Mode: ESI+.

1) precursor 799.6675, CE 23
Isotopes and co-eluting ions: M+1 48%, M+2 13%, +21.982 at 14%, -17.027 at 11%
over 10%: m/z 184.073 [C5H15NO4P+]
Assignment: C46H92N2O6P+; most likely C46H91N2O6P as [M+H]+. No structure assigned. (p = 0.92). Elutes at 485 s.

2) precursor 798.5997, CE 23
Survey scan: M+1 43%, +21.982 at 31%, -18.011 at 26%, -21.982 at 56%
over 10%: m/z 184.073 [C5H15NO4P+] 657.581 [C43H77O4+]
up to 10%: m/z 207.998 615.529 658.584 739.509 739.597 798.609 [C45H85NO8P+ precursor]
Assignment: The ion is C45H85NO8P+. (p = 0.99). Elutes at 496 s.

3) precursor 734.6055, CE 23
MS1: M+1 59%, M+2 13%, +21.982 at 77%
over 10%: m/z 184.073 [C5H15NO4P+] 734.608 [C41H85NO7P+ precursor]
Assignment: C41H85NO7P+; most likely C41H84NO7P as [M+H]+. No structure assigned. Class: Glycerophospholipids. (p = 0.98). Elutes at 498 s.

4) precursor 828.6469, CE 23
over 10%: m/z 184.073 [C5H15NO4P+]
up to 10%: m/z 185.077 828.639 [C47H91NO8P+ precursor]
Assignment: C47H91NO8P+; most likely C47H90NO8P as [M+H]+. No structure assigned. Class: Glycerophospholipids. (p = 1.00). Elutes at 515 s.

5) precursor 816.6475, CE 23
over 10%: m/z 184.073 [C5H15NO4P+]
up to 10%: m/z 185.077
Assignment: C46H91NO8P+; most likely C46H90NO8P as [M+H]+. No structure assigned. (p = 1.00). Elutes at 515 s.

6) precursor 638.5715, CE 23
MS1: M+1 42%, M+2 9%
over 10%: m/z 69.896 82.052 100.901 113.927 200.063 202.089 228.969 339.289 [C21H39O3+] 603.536 [C39H71O4+ loss of H2O + NH3] 624.231
Assignment: DG 18:1_18:1, C39H72O5, [M+NH4]+; diacylglycerol by its class-specific fragments. Elutes at 518 s.

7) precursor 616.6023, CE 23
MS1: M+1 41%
over 10%: m/z 250.253 [C17H32N+] 264.268 [C18H34N+] 282.279 [C18H36NO+] 598.592 [C41H76NO+ loss of H2O] 616.601 [C41H78NO2+ precursor]
up to 10%: m/z 252.268 [C17H34N+] 268.263 [C17H34NO+] 278.284 [C19H36N+] 586.593 [C40H76NO+ loss of CH2O]
Assignment: The ion is C41H78NO2+. Class: Sphingolipids. (p = 0.99). Elutes at 520 s.

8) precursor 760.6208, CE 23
over 10%: m/z 184.073 [C5H15NO4P+]
up to 10%: m/z 619.602 [C41H79O3+]
Assignment: C43H87NO7P+; most likely C43H86NO7P as [M+H]+. No structure assigned. Class: Glycerophospholipids. (p = 0.96). Elutes at 524 s.

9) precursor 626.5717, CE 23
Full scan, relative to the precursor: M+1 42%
over 10%: m/z 114.007 200.231 202.077 203.081 228.963 263.279 327.290 [C20H39O3+] 339.289 [C21H39O3+] 507.913 591.538
Assignment: DG 17:0_18:1, C38H72O5, [M+NH4]+; diacylglycerol by its class-specific fragments. Elutes at 525 s.

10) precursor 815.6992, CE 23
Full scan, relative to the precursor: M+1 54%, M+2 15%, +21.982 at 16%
over 10%: m/z 184.073 [C5H15NO4P+]
up to 10%: m/z 815.702 [C47H96N2O6P+ precursor]
Assignment: C47H96N2O6P+; most likely C47H95N2O6P as [M+H]+. No structure assigned. (p = 0.91). Elutes at 532 s.

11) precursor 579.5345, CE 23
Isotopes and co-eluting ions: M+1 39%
over 10%: m/z 579.534 [C37H71O4+ precursor]
up to 10%: m/z 71.086 [C5H11+] 81.070 [C6H9+] 83.086 [C6H11+] 85.101 [C6H13+] 95.086 [C7H11+] 97.101 [C7H13+] 109.101 [C8H13+] 239.237 [C16H31O+] 267.268 [C18H35O+]
Assignment: The ion is C37H71O4+. (p = 0.99). Elutes at 534 s.

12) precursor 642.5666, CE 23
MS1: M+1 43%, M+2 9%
over 10%: m/z 102.128 135.081 [C9H11O+] 191.107 [C12H15O2+] 202.066 228.968 369.301 [C22H41O4+] 397.330 [C24H45O4+] 425.363 [C26H49O4+] 453.393 [C28H53O4+] 481.425 [C30H57O4+]
Assignment: Tentative composition C38H76NO6+. Elutes at 549 s.

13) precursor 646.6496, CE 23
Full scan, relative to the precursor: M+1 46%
over 10%: m/z 264.268 [C18H34N+] 278.284 [C19H36N+] 296.295 [C19H38NO+] 628.638 [C43H82NO+ loss of H2O] 646.649 [C43H84NO2+ precursor]
up to 10%: m/z 252.268 266.284 [C18H36N+] 282.279 [C18H36NO+] 616.638 [C42H82NO+ loss of CH2O]
Assignment: [M+H-H2O]+ of Cer 43:1;O2, C43H85NO3 (rule-based lipid annotation). Elutes at 570 s.

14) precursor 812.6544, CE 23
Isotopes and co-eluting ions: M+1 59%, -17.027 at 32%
over 10%: m/z 102.128 [C6H16N+] 184.073 [C5H15NO4P+] 196.842 207.998 228.959 228.974 490.794 561.716 641.708 684.943
Assignment: The ion is best explained as C47H91NO7P+. Elutes at 631 s.

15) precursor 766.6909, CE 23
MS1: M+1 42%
over 10%: m/z 102.128 [C6H16N+] 184.073 [C9H12O4+•] 228.971 467.410 [C29H55O4+] 481.425 [C30H57O4+] 493.426 [C31H57O4+] 495.441 [C31H59O4+] 521.455 [C33H61O4+] 549.488 [C35H65O4+] 577.520 [C37H69O4+]
Assignment: The ion is best explained as C47H92NO6+. Elutes at 656 s.

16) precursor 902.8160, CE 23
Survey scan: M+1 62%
over 10%: m/z 102.128 202.078 [C16H10+•] 603.530
up to 10%: m/z 203.085 [C16H11+] 364.946 461.130 505.512 570.767 781.985 797.718
Assignment: The ion is C57H108NO6+. (p = 0.96). Elutes at 668 s.

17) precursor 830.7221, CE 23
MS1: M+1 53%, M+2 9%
over 10%: m/z 184.073 [C9H12O4+•] 202.089 521.458 531.442 [C34H59O4+] 545.457 [C35H61O4+] 547.471 [C35H63O4+] 559.472 [C36H63O4+] 561.486 [C36H65O4+] 575.504 [C37H67O4+] 830.716 [C52H96NO6+ precursor]
Assignment: The ion is C52H96NO6+. (p = 0.99). Elutes at 671 s.

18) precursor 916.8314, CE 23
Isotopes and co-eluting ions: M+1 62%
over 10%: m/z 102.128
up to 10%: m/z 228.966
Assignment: The ion is C58H110NO6+. (p = 0.92). Elutes at 681 s.

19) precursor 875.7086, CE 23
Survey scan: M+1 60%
over 10%: m/z 875.708 [C55H96NaO6+ precursor]
up to 10%: m/z 107.967 202.089 575.505 [C37H67O4+] 576.507 577.514 592.535 595.469 [C37H64NaO4+] 597.485 [C37H66NaO4+] 619.469 [C39H64NaO4+]
Assignment: C55H96NaO6+; most likely C55H96O6 as [M+Na]+. No structure assigned. Class: Glycerolipids. (p = 0.95). Elutes at 684 s.

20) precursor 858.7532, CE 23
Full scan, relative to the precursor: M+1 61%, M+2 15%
over 10%: m/z 325.274 [C20H37O3+] 559.472 [C36H63O4+] 561.487 [C36H65O4+] 573.487 [C37H65O4+] 575.503 [C37H67O4+] 587.503 [C38H67O4+]
up to 10%: m/z 228.970 547.474 589.517 858.748 [C54H100NO6+ precursor]
Assignment: [M+NH4]+ of TG 51:4, C54H96O6 (rule-based lipid annotation). Only the total of carbons and double bonds is known. Elutes at 690 s.

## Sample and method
Organism or sample type: Homo sapiens
MS platform: Thermo Orbitrap Exploris 240
Preparation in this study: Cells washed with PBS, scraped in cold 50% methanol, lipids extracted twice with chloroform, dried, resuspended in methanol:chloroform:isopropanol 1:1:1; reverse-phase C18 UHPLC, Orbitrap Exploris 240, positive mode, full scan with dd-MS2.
Time: 72 hours post infection
Material: cultured fibroblast cells
Strain: HFF-hTERT fibroblasts
Treatment: mock infection
Run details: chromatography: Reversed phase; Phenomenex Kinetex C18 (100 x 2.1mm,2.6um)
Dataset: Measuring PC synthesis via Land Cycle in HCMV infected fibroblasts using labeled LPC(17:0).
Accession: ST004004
